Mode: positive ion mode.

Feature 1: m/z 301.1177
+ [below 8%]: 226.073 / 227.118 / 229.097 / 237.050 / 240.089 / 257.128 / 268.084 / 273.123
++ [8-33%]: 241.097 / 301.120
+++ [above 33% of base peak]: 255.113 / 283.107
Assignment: Ion C16H17N2O4+, likely [M+H]+ of C16H16N2O4; structure open. (p = 0.86). Retention time: 142 s.
Possible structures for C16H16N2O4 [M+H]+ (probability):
  C=CC1=C(C)C(=CC2=C(C)C(=CCC(=O)O)C(=O)N2)NC1=O (in silico): 0.05
  C=CC1=C(C)C(=O)NC1=CC1=C(C)C(=CCC(=O)O)C(=O)N1 (in silico): 0.05
  none of these: 0.90
Annotated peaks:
  m/z 241.097 C14H13N2O2+
  m/z 255.113 C15H15N2O2+
  m/z 283.107 C16H15N2O3+
  m/z 301.120 C16H17N2O4+ precursor

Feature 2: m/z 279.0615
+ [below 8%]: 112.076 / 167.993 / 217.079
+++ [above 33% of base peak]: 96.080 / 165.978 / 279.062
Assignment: Ion C13H15N2OS2+, likely [M+H]+ of C13H14N2OS2; structure open. (p = 0.90). Retention time: 225 s.
Annotated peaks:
  m/z 96.080 C6H10N+
  m/z 165.978 C7H4NS2+
  m/z 167.993 C7H6NS2+
  m/z 279.062 C13H15N2OS2+ precursor

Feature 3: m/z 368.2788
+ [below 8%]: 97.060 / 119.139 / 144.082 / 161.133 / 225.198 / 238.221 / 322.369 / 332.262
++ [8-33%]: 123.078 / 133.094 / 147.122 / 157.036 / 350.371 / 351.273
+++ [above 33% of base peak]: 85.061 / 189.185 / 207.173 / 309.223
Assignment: Ion formula C21H38NO4+; adduct and structure open. (p = 0.94). Retention time: 246 s.
Annotated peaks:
  m/z 157.036 C6H7NO4+•
  m/z 189.185 C11H25O2+
  m/z 207.173 C14H23O+

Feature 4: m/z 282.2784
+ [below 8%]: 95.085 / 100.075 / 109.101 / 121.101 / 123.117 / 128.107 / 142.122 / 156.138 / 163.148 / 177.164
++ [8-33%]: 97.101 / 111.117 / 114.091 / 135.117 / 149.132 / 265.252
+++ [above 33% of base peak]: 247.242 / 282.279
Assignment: Ion formula C18H36NO+; adduct and structure open. (p = 1.00). Retention time: 580 s.
Annotated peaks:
  m/z 95.085 C7H11+
  m/z 97.101 C7H13+
  m/z 100.075 C5H10NO+
  m/z 109.101 C8H13+
  m/z 111.117 C8H15+
  m/z 114.091 C6H12NO+
  m/z 121.101 C9H13+
  m/z 123.117 C9H15+
  m/z 128.107 C7H14NO+
  m/z 135.117 C10H15+
  m/z 142.122 C8H16NO+
  m/z 149.132 C11H17+
  m/z 156.138 C9H18NO+
  m/z 247.242 C18H31+
  m/z 265.252 C18H33O+
  m/z 282.279 C18H36NO+ precursor

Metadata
Organism: Homo sapiens
Mass spectrometer: LTQ Velos ETD
Sample: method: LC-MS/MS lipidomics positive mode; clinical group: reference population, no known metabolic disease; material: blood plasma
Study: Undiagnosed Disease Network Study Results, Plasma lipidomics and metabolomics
